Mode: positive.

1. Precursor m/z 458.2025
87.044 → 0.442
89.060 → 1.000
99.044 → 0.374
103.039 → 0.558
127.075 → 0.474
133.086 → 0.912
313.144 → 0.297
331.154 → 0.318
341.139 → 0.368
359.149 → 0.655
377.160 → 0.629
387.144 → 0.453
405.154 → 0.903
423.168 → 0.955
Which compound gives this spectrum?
Likely formula C21H28O10 ([M+NH4]+, ion C21H32NO10+). Observed at 5.2 min.

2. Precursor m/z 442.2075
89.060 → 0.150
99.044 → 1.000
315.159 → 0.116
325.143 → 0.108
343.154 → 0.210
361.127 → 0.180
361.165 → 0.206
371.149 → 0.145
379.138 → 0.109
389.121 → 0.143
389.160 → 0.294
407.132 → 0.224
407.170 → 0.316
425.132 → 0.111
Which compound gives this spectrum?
Likely formula C21H28O9 ([M+NH4]+, ion C21H32NO9+). Observed at 5.2 min.

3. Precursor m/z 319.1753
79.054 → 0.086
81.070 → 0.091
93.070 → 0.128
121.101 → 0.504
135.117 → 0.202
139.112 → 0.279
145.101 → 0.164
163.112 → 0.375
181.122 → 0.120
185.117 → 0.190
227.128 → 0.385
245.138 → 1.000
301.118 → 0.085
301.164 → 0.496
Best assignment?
Likely formula C15H26O7 ([M+H]+, ion C15H27O7+). Observed at 5.2 min.

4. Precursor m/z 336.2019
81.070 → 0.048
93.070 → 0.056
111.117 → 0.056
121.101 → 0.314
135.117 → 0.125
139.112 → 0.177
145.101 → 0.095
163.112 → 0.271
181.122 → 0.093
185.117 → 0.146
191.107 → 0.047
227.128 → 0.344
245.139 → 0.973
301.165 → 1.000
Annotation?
Likely formula C15H26O7 ([M+NH4]+, ion C15H30NO7+). Observed at 5.2 min.

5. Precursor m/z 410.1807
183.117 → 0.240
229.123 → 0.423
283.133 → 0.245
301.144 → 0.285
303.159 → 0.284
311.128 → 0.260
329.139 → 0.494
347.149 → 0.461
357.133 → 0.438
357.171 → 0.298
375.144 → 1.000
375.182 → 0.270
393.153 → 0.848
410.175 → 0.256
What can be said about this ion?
Likely formula C20H24O8 ([M+NH4]+, ion C20H28NO8+). Observed at 5.3 min.

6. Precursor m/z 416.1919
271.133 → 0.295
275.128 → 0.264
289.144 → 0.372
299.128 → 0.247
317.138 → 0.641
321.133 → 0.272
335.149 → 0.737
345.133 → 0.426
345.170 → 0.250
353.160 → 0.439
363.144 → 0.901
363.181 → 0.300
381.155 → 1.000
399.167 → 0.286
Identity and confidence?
Likely formula C19H26O9 ([M+NH4]+, ion C19H30NO9+). Observed at 5.3 min.

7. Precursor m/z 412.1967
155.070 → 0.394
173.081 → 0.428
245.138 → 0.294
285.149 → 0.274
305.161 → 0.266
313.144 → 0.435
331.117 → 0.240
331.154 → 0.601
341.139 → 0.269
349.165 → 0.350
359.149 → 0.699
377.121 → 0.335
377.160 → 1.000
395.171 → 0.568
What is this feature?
Likely formula C20H26O8 ([M+NH4]+, ion C20H30NO8+). Observed at 5.3 min.

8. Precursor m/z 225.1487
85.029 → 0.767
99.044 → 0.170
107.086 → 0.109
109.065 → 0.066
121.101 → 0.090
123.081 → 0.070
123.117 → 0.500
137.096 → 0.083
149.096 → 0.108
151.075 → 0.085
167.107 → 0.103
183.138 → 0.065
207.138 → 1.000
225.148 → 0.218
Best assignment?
Likely formula C13H20O3 ([M+H]+, ion C13H21O3+). Observed at 5.3 min.

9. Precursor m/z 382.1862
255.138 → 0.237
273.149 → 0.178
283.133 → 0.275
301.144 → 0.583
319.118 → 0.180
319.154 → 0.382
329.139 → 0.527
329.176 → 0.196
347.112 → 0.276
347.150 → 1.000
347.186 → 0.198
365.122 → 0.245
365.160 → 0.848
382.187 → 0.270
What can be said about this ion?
Composition C19H28NO7+; not identified further. Observed at 5.3 min.

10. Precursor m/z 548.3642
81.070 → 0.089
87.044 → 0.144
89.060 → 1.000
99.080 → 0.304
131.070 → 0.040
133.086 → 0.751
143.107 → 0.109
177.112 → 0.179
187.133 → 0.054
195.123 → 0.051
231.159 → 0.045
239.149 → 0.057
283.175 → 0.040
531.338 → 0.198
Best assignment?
Likely formula C24H50O12 ([M+NH4]+, ion C24H54NO12+). Class: Organooxygen compounds. Observed at 5.3 min.

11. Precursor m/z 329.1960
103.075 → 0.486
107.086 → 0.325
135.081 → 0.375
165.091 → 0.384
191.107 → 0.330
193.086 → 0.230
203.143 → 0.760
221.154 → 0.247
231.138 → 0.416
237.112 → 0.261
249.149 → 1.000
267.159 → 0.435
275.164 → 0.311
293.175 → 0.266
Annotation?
Composition C17H29O6+; not identified further. Observed at 5.3 min.

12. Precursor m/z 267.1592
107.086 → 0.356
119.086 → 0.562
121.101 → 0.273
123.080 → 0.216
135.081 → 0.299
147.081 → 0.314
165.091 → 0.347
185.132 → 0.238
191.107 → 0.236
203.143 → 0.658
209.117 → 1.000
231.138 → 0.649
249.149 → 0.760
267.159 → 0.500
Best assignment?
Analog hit: parthenolide | C=C1C(=O)OC2C1CCC(C)=CCCC1(C)OC21 | [M+H]+ | delta +18.0106 | +H2O. Ion formula C15H23O4+. Probably water added: a hydrated form, or a less dehydrated ion of the same compound; the site is not known. Treat the relationship as a lead only. May be an in-source fragment of scan 11. Observed at 5.3 min.

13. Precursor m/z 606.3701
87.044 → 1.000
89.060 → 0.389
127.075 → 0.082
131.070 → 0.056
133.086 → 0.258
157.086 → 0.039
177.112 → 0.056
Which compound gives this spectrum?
Likely formula C26H52O14 ([M+NH4]+, ion C26H56NO14+). Class: Carboxylic acids and derivatives. Observed at 5.3 min.
Candidates for C26H52O14 [M+NH4]+, with the chance of each: CC(=O)OCCOCCOCCOCCOCCOCCOCCOCCOCCOCCOCCOCCO (in silico) 0.23 | something else 0.77

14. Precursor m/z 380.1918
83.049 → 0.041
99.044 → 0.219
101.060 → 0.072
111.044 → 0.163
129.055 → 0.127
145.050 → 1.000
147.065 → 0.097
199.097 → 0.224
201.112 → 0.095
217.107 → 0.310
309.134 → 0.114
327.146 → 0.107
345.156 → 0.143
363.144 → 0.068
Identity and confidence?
Likely formula C16H26O9 ([M+NH4]+, ion C16H30NO9+). Observed at 5.3 min.

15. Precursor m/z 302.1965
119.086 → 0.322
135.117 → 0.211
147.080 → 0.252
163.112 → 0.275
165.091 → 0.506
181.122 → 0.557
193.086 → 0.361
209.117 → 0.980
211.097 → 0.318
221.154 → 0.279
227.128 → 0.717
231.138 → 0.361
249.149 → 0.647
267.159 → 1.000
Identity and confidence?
Likely formula C15H24O5 ([M+NH4]+, ion C15H28NO5+). Observed at 5.3 min.

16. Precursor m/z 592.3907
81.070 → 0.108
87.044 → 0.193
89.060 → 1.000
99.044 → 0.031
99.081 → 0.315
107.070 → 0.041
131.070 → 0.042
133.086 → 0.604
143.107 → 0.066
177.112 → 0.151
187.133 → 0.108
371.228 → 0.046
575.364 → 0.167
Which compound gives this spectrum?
Likely formula C26H54O13 ([M+NH4]+, ion C26H58NO13+). Class: Organooxygen compounds. Observed at 5.4 min.

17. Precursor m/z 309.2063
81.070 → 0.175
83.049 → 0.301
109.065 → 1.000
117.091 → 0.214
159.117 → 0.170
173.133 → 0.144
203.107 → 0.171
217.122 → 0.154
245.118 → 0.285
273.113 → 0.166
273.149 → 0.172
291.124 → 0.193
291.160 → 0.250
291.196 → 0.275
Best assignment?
Composition C18H29O4+; not identified further. Observed at 5.4 min.

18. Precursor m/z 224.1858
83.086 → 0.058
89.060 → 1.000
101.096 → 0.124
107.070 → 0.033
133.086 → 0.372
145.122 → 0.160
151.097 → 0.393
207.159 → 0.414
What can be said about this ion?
Triethylene glycol monobutyl ether, CCCCOCCOCCOCCO; C10H22O4, [M+NH4]+. No standard was run. Class: Organooxygen compounds. Observed at 5.4 min.
Candidates for C10H22O4 [M+NH4]+, with the chance of each: Triethylene glycol monobutyl ether, CCCCOCCOCCOCCO 0.96 | something else 0.04

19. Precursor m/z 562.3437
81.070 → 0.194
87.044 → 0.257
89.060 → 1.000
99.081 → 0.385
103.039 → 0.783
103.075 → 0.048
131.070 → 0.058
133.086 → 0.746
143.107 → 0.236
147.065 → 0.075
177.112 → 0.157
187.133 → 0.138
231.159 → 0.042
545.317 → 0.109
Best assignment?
Likely formula C24H48O13 ([M+NH4]+, ion C24H52NO13+). Observed at 5.4 min.

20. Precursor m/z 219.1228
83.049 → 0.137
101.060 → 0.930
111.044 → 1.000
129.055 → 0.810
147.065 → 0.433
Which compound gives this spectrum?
Likely formula C10H18O5 ([M+H]+, ion C10H19O5+). Observed at 5.5 min.

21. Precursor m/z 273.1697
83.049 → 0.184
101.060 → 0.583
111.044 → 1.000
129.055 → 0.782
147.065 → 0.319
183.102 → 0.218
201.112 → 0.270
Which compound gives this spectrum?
Composition C14H25O5+; not identified further. Observed at 5.5 min.

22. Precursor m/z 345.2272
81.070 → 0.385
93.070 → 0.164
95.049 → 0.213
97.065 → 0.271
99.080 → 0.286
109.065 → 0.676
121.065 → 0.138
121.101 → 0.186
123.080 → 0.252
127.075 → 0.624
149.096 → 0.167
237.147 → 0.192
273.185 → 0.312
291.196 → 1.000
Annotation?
Likely formula C18H32O6 ([M+H]+, ion C18H33O6+). Observed at 5.5 min.

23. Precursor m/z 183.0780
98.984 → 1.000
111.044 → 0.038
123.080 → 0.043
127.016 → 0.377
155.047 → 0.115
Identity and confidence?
Triethyl phosphate, CCOP(=O)(OCC)OCC; C6H15O4P, [M+H]+. No standard was run. Class: Organic phosphoric acids and derivatives. Observed at 5.5 min.
Candidates for C6H15O4P [M+H]+, with the chance of each: Triethyl phosphate, CCOP(=O)(OCC)OCC 0.98 | something else 0.02

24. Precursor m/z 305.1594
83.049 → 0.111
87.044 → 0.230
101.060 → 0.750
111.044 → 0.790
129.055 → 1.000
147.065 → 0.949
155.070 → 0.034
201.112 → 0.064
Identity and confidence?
Likely formula C14H24O7 ([M+H]+, ion C14H25O7+). Observed at 5.6 min.

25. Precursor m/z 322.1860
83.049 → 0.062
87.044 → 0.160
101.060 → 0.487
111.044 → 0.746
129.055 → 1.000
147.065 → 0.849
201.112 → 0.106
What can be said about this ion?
Likely formula C14H24O7 ([M+NH4]+, ion C14H28NO7+). Observed at 5.6 min.

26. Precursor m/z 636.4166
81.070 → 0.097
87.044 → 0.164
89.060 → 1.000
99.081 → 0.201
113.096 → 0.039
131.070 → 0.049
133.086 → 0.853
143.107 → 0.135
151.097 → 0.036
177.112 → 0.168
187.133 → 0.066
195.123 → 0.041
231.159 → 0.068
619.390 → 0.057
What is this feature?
Likely formula C28H58O14 ([M+NH4]+, ion C28H62NO14+). Observed at 5.6 min.

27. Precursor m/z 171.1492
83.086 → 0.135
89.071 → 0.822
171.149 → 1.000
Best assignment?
Likely formula C9H18N2O ([M+H]+, ion C9H19N2O+). Observed at 5.6 min.
Candidates for C9H18N2O [M+H]+, with the chance of each: 2-amino-N-cyclohexylpropanamide, CC(N)C(=O)NC1CCCCC1 0.08 | 2-(methylamino)-N-(1-methylcyclopentyl)acetamide, CNCC(=O)NC1(C)CCCC1 0.04 | 1-Cyclohexyl-3-ethylurea, CCNC(=O)NC1CCCCC1 0.04 | something else 0.84

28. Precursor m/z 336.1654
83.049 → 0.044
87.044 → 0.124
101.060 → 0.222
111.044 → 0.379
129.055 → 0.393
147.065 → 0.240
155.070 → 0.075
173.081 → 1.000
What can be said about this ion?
Composition C14H26NO8+; not identified further. Class: Carboxylic acids and derivatives. Observed at 5.6 min.

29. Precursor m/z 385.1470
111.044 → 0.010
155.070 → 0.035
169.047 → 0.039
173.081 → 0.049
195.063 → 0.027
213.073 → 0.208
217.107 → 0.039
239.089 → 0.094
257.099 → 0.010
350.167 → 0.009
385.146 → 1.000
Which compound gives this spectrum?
Likely formula C16H26O9 ([M+Na]+, ion C16H26NaO9+). Observed at 5.7 min.
Candidates for C16H26O9 [M+Na]+, with the chance of each: O=C(O)CCCCC(=O)OCCOC(=O)CCCCC(=O)OCCO (in silico) 0.19 | something else 0.81

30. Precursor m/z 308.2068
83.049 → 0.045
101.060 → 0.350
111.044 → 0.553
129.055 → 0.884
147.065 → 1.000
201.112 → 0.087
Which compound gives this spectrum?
Likely formula C14H26O6 ([M+NH4]+, ion C14H30NO6+). Class: Fatty Acyls. Observed at 5.7 min.
Candidates for C14H26O6 [M+NH4]+, with the chance of each: AA-BD2 linear, O=C(CCCCC(=O)OCCCCO)OCCCCO 0.08 | bis(1-hydroxybutyl) hexanedioate, CCCC(O)OC(=O)CCCCC(=O)OC(O)CCC 0.05 | something else 0.87

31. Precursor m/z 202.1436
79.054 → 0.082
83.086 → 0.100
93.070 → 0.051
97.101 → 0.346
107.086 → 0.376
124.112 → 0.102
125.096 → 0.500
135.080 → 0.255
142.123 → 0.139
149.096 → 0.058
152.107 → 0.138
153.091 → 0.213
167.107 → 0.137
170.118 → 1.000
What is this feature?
Composition C10H20NO3+; not identified further. Observed at 5.7 min.

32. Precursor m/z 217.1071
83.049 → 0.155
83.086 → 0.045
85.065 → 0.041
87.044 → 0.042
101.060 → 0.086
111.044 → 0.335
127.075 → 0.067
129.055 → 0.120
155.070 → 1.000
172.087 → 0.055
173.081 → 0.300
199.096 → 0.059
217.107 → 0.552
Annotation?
Composition C10H17O5+; not identified further. Observed at 5.7 min.

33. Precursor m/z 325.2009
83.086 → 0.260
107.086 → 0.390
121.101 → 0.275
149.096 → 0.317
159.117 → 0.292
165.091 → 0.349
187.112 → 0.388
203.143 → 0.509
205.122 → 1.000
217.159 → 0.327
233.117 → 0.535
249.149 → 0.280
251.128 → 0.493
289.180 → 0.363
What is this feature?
Composition C18H29O5+; not identified further. Observed at 5.7 min.

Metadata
Source given for the study: environmental samples
Mass spectrometer: Q Exactive
Study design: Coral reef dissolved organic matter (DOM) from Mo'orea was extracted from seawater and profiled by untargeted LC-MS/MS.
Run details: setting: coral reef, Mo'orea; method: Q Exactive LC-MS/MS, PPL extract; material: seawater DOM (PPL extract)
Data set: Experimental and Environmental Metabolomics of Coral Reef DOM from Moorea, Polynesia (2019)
